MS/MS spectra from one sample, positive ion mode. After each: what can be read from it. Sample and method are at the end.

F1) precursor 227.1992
strong (>30%): 191.1782 [C14H23+] 151.1474 [C11H19+] 149.1317 [C11H17+] 135.1162 123.1163 [C9H15+] 121.1008 [C9H13+] 109.1010 [C8H13+] 107.0853 [C8H11+] 95.0854 [C7H11+] 69.0702 [C5H9+]
medium (5-30%): 186.1844 85.0648 [C5H9O+] 83.0856 [C6H11+] 81.0699 [C6H9+]
Identity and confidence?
Likely formula C14H26O2 ([M+H]+, ion C14H27O2+). It comes off at 1082 s.

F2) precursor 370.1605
strong (>30%): 229.1424 [C12H21O4+]
medium (5-30%): 173.1165 [C9H17O3+] 155.1059 [C9H15O2+] 109.1010 [C8H13+] 67.0546 [C5H7+]
weak (<5%): 198.1483 180.1379 137.0957 119.0853
Best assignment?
Ion formula C14H29NO8P+; adduct and structure open. Class: Glycerophospholipids. It comes off at 1083 s.

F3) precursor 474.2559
strong (>30%): 431.2149 [C19H37NaO7P+] 311.2565 164.0074 [C2H8NNaO4P+] 120.9657
medium (5-30%): 333.2392 [C19H34NaO3+]
weak (<5%): 195.0026
Identity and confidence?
Likely formula C21H42NO7P ([M+Na]+, ion C21H42NNaO7P+). Class: Glycerophospholipids. It comes off at 1083 s.

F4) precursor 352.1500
strong (>30%): 352.1497 [C14H27NO7P+ precursor] 334.1396 [C14H25NO6P+] 198.1482 [C11H20NO2+] 180.1375 [C11H18NO+]
medium (5-30%): 296.1245 [C11H23NO6P+] 278.1139 [C11H21NO5P+] 254.1736 [C14H24NO3+] 211.1325 [C12H19O3+]
weak (<5%): 334.2387 272.1841 119.0847 95.0855 67.9062
Annotation?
Ion formula C14H27NO7P+; adduct and structure open. This ion alone may not settle the call. It comes off at 1087 s.

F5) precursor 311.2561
strong (>30%): 311.2564 [C19H35O3+ precursor] 135.1162 [C10H15+] 121.1008 [C9H13+] 97.1011 [C7H13+] 95.0855 [C7H11+] 83.0857 [C6H11+] 81.0701 [C6H9+] 69.0702 [C5H9+]
medium (5-30%): 109.1010 [C8H13+] 107.0854 [C8H11+] 93.0699 [C7H9+] 67.0546 [C5H7+] 57.0704 [C4H9+] 57.0340 [C3H5O+]
Identity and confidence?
Ion formula C19H35O3+; adduct and structure open. Class: Glycerolipids. Co-elutes with F3, which gives this ion as a fragment: possibly formed in the source. It comes off at 1087 s.

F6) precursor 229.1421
strong (>30%): 229.1419 [C12H21O4+ precursor] 173.1165 [C9H17O3+] 109.1010 [C8H13+] 67.0546 [C5H7+]
medium (5-30%): 155.1060 [C9H15O2+] 137.0956 [C9H13O+] 119.0853 [C9H11+] 95.0855 [C7H11+] 83.0857 [C6H11+] 57.0340 [C3H5O+]
weak (<5%): 111.0802 81.0699 71.0493
What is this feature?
Ion formula C12H21O4+; adduct and structure open. It comes off at 1087 s.

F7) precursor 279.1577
strong (>30%): 149.0227 [C8H5O3+]
medium (5-30%): 238.0318 167.0728 71.0859 [C5H11+] 57.0704 [C4H9+]
weak (<5%): 213.0005 87.0443 59.0497
What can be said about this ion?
Likely formula C16H22O4 ([M+H]+, ion C16H23O4+). Class: Benzene and substituted derivatives. It comes off at 1088 s.
Structure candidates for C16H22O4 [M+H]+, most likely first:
Octyl hydrogen phthalate, CCCCCCCCOC(=O)c1ccccc1C(=O)O, p=19%
Dibutyl phthalate, CCCCOC(=O)c1ccccc1C(=O)OCCCC, p=10%
Diisobutyl phthalate, CC(C)COC(=O)c1ccccc1C(=O)OCC(C)C, p=8%
something else, p=63%

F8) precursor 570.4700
strong (>30%): 76.0396 [C2H6NO2+]
medium (5-30%): 312.2514 [C18H34NO3+] 237.2207 [C16H29O+] 219.2097 [C16H27+] 135.1165 [C10H15+] 121.1008 [C9H13+] 97.1011 [C7H13+]
weak (<5%): 137.1315 123.1166 111.1168 107.0853 83.0855 [C6H11+] 81.0700 [C6H9+] 69.0701 [C5H9+]
Best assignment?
Ion formula C33H64NO6+; adduct and structure open. Class: Carboxylic acids and derivatives. It comes off at 1091 s.

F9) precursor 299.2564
strong (>30%): 299.2566 [C18H35O3+ precursor] 95.0856 [C7H11+] 85.1014 [C6H13+] 71.0858 [C5H11+] 57.0704 [C4H9+]
medium (5-30%): 243.2299 123.1163 [C9H15+] 109.1009 [C8H13+] 97.1010 [C7H13+] 89.0596 83.0855 [C6H11+] 81.0700 [C6H9+] 69.0703 [C5H9+] 57.0340 [C3H5O+]
Which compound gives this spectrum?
Ion formula C18H35O3+; adduct and structure open. Class: Glycerolipids. It comes off at 1092 s.

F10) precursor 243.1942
strong (>30%): 202.1078 189.1631 [C14H21+] 85.0650 [C5H9O+] 67.0677 57.0705 [C4H9+]
medium (5-30%): 243.1951 [C14H27O3+ precursor] 197.1889 [C13H25O+] 123.1167 [C9H15+] 109.1011 [C8H13+] 107.0852 [C8H11+] 97.1011 [C7H13+] 95.0855 [C7H11+] 83.0858 [C6H11+] 81.0701 [C6H9+]
Identity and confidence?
Likely formula C14H26O3 ([M+H]+, ion C14H27O3+). Class: Fatty Acyls. It comes off at 1094 s.
Structure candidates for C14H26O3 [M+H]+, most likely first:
10-keto myristic acid, CCCCC(=O)CCCCCCCCC(=O)O, p=16%
something else, p=84%

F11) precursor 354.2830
strong (>30%): 103.0752 [C5H11O2+]
medium (5-30%): 119.0699 [C5H11O3+] 87.0442 [C4H7O2+] 59.0497 [C3H7O+]
weak (<5%): 163.1318 [C8H19O3+] 101.0962
Which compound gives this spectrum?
Likely formula C17H36O6 ([M+NH4]+, ion C17H40NO6+). Class: Organooxygen compounds. It comes off at 1094 s.
Structure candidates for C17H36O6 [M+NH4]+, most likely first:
CCCCOCCOCCOCOCCOCCOCCCC, p=25%
something else, p=75%

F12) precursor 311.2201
strong (>30%): 293.2097 [C18H29O3+] 275.1993 [C18H27O2+] 151.1107 [C10H15O+] 135.1164 [C10H15+] 121.1007 [C9H13+] 109.1010 [C8H13+] 97.1012 [C7H13+] 95.0855 [C7H11+] 83.0857 [C6H11+] 81.0700 [C6H9+] 69.0702 [C5H9+] 67.0546 [C5H7+] 57.0704 [C4H9+] 57.0341
Annotation?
Level 3: related to the [M+H-H2O]+ ion of 8-hydroxy-8-(3-octyloxiran-2-yl)octanoic acid, CCCCCCCCC1OC1C(O)CCCCCCC(=O)O, with +O -H2 (+13.9793 Da). That gives C18H31O4+. Suggests CH2 oxidized to a carbonyl. The formula is firmer than the structure. It comes off at 1102 s.

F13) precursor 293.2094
strong (>30%): 293.2098 [C18H29O3+ precursor] 275.1993 [C18H27O2+] 151.1112 [C10H15O+]
medium (5-30%): 251.1629 [C15H23O3+] 247.2045 [C17H27O+] 109.0647 [C7H9O+] 101.0597 [C5H9O2+] 67.0604 57.0705 [C4H9+]
weak (<5%): 191.1426 173.1319 [C13H17+] 163.1108 [C11H15O+] 95.0859 [C7H11+] 85.0651 [C5H9O+]
Best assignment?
Ion formula C18H29O3+; adduct and structure open. Possibly an in-source product of F12. It comes off at 1104 s.

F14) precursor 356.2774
strong (>30%): 293.2101 [C18H29O3+] 275.1995 [C18H27O2+]
medium (5-30%): 265.2144 247.2050 [C17H27O+] 190.9005 181.1590 [C12H21O+] 151.1111 [C10H15O+] 85.0650 [C5H9O+] 67.9056
weak (<5%): 60.0110
Best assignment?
Ion formula C20H38NO4+; adduct and structure open. It comes off at 1104 s.

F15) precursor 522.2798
strong (>30%): 363.2498 289.2152 [C19H29O2+]
medium (5-30%): 461.2310 [C22H38O8P+] 443.2163 345.2400 332.2577 [C21H34NO2+] 307.2251 [C19H31O3+] 271.9603 261.2205 [C18H29O+] 184.0730 [C5H15NO4P+] 165.1268 [C11H17O+] 164.8681 135.9339 67.9081
Identity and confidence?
Likely formula C24H44NO9P ([M+H]+, ion C24H45NO9P+). It comes off at 1109 s.

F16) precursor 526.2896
strong (>30%): 385.2719 [C25H37O3+] 93.0699 [C7H9+]
medium (5-30%): 133.1008 [C10H13+] 131.0850 [C10H11+] 121.1012 [C9H13+] 119.0851 [C9H11+] 117.0699 [C9H9+] 107.0854 [C8H11+] 105.0696 [C8H9+] 95.0855 [C7H11+] 91.0543 [C7H7+] 81.0701 [C6H9+] 79.0544 [C6H7+] 67.0546 [C5H7+]
What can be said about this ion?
lysophosphatidylethanolamine; LPE 22:6; C27H44NO7P; [M+H]+. It comes off at 1111 s.

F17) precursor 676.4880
strong (>30%): 535.4698 [C34H63O4+] 95.0856 [C7H11+]
medium (5-30%): 521.4175 [C32H57O5+] 237.2206 [C16H29O+] 123.1169 [C9H15+] 111.1166 [C8H15+] 109.1012 [C8H13+] 97.1011 [C7H13+] 83.0858 [C6H11+] 81.0701 [C6H9+] 71.0859 [C5H11+] 69.0703 [C5H9+] 67.0546 [C5H7+] 57.0704 [C4H9+]
What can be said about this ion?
Ion formula C36H71NO8P+; adduct and structure open. Class: Glycerophospholipids. It comes off at 1112 s.

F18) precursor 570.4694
strong (>30%): 76.0395 [C2H6NO2+]
medium (5-30%): 312.2508 237.2202 [C16H29O+] 219.2101 [C16H27+] 135.1163 [C10H15+] 121.1009 [C9H13+] 83.0857 [C6H11+] 81.0703 [C6H9+] 69.0702 [C5H9+]
weak (<5%): 391.3958 149.1322 [C11H17+] 97.1013 [C7H13+] 95.0857 [C7H11+] 74.0966
Annotation?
Best ion formula, uncertain: C33H64NO6+. Class: Carboxylic acids and derivatives. It comes off at 1113 s.

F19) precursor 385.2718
strong (>30%): 145.1006 [C11H13+] 131.0851 [C10H11+] 119.0851 [C9H11+] 107.0854 [C8H11+] 105.0698 [C8H9+] 95.0857 [C7H11+] 93.0700 [C7H9+] 91.0543 [C7H7+] 81.0701 [C6H9+] 79.0544 [C6H7+] 67.0546 [C5H7+]
medium (5-30%): 133.1004 [C10H13+] 117.0696 [C9H9+] 57.0341 [C3H5O+]
Which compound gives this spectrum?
Ion formula C25H37O3+; adduct and structure open. It comes off at 1117 s.

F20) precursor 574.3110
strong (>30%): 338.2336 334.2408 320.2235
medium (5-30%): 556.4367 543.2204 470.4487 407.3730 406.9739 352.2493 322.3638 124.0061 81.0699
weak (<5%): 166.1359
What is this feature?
Not annotated. It comes off at 1118 s.

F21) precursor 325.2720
strong (>30%): 325.2720 [C20H37O3+ precursor] 135.1162 [C10H15+] 121.1009 [C9H13+] 97.1012 [C7H13+] 95.0855 [C7H11+] 83.0857 [C6H11+] 81.0701 [C6H9+] 69.0702 [C5H9+]
medium (5-30%): 111.1166 [C8H15+] 109.1010 [C8H13+] 67.0546 [C5H7+] 57.0704 [C4H9+] 57.0340 [C3H5O+] 55.0547 [C4H7+]
What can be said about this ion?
Likely formula C20H38O4 ([M+H-H2O]+, ion C20H37O3+). Class: Glycerolipids. It comes off at 1123 s.

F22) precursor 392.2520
strong (>30%): 374.2420 [C21H32N3O3+] 308.1953 [C16H26N3O3+] 57.0704 [C4H9+]
medium (5-30%): 392.2548 [C21H34N3O4+ precursor] 224.1373 207.1119 [C11H15N2O2+] 149.0227 [C8H5O3+]
weak (<5%): 67.9044
Which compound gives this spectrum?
Best ion formula, uncertain: C21H34N3O4+. It comes off at 1137 s.

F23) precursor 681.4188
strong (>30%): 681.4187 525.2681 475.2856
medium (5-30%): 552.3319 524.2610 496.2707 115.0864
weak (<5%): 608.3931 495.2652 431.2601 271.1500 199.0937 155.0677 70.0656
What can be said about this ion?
No annotation. It comes off at 1139 s.

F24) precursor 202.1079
strong (>30%): 161.0815 [C8H9N4+]
medium (5-30%): 202.1073 [C10H12N5+ precursor] 179.0921 167.9661 158.9607 131.9739 122.9687 113.9635
weak (<5%): 149.9554 128.9501 120.0552 [C6H6N3+]
Which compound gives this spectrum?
Ion formula C10H12N5+; adduct and structure open. It comes off at 1139 s.

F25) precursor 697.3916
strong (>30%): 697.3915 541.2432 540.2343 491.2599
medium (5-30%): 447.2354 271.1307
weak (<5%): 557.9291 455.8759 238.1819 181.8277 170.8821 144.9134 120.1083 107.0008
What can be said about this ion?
No confident match or formula. It comes off at 1141 s.

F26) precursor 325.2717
strong (>30%): 325.2717 [C20H37O3+ precursor] 97.1011 [C7H13+] 95.0855 [C7H11+] 83.0857 [C6H11+] 81.0701 [C6H9+] 69.0702 [C5H9+]
medium (5-30%): 135.1161 [C10H15+] 121.1007 [C9H13+] 109.1010 [C8H13+] 107.0855 [C8H11+] 93.0698 [C7H9+] 67.0545 [C5H7+] 57.0704 [C4H9+] 57.0340 [C3H5O+]
What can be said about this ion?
Likely formula C20H38O4 ([M+H-H2O]+, ion C20H37O3+). Class: Glycerolipids. It comes off at 1145 s.

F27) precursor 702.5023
strong (>30%): 561.4854 [C36H65O4+]
medium (5-30%): 251.2354 [C17H31O+] 237.2201 [C16H29O+] 135.1160 [C10H15+] 123.1165 [C9H15+] 121.1007 [C9H13+] 111.1165 [C8H15+] 109.1008 [C8H13+] 97.1011 [C7H13+] 95.0855 [C7H11+] 83.0857 [C6H11+] 81.0700 [C6H9+] 69.0701 [C5H9+] 67.0546 [C5H7+]
What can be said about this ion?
Ion formula C38H73NO8P+; adduct and structure open. Class: Glycerophospholipids. It comes off at 1159 s.

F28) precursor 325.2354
strong (>30%): 307.2249 [C19H31O3+] 289.2151 [C19H29O2+] 261.2203 [C18H29O+] 165.1265 [C11H17O+] 95.0855 [C7H11+] 83.0855 [C6H11+] 81.0701 [C6H9+] 69.0702 [C5H9+]
medium (5-30%): 181.1579 [C12H21O+] 121.1009 [C9H13+] 99.0805 [C6H11O+] 97.1011 [C7H13+] 71.0859 [C5H11+] 57.0340 [C3H5O+]
What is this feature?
Likely formula C19H32O4 ([M+H]+, ion C19H33O4+). It comes off at 1163 s.

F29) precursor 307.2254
strong (>30%): 307.2252 [C19H31O3+ precursor] 289.2148 [C19H29O2+] 165.1267 [C11H17O+]
medium (5-30%): 261.2203 [C18H29O+] 251.1633 [C15H23O3+] 191.1421 [C13H19O+] 109.0644 [C7H9O+] 99.0802 [C6H11O+] 95.0853 [C7H11+] 81.0702 [C6H9+] 71.0859 [C5H11+]
weak (<5%): 177.1273 155.0098 109.1007
What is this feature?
Ion formula C19H31O3+; adduct and structure open. It comes off at 1164 s.

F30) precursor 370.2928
strong (>30%): 307.2253 [C19H31O3+] 289.2152 [C19H29O2+]
medium (5-30%): 261.2199 [C18H29O+] 229.1421 [C12H21O4+] 181.1582 [C12H21O+] 165.1267 [C11H17O+] 99.0805 [C6H11O+] 71.0857 [C5H11+] 58.0655
weak (<5%): 279.2300 251.1633 165.8356 120.0570 109.1012 [C8H13+]
Annotation?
Likely formula C21H36O4 ([M+NH4]+, ion C21H40NO4+). It comes off at 1166 s.

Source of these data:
Source: Pseudoalteromonas denitrificans
Instrument: Q Exactive Plus
Preparation in this study: Bacterial metabolite extracts analysed on a Q Exactive Plus LC-MS/MS.
Sample: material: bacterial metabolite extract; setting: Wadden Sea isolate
Dataset: microbeMASST submission MPI Bremen
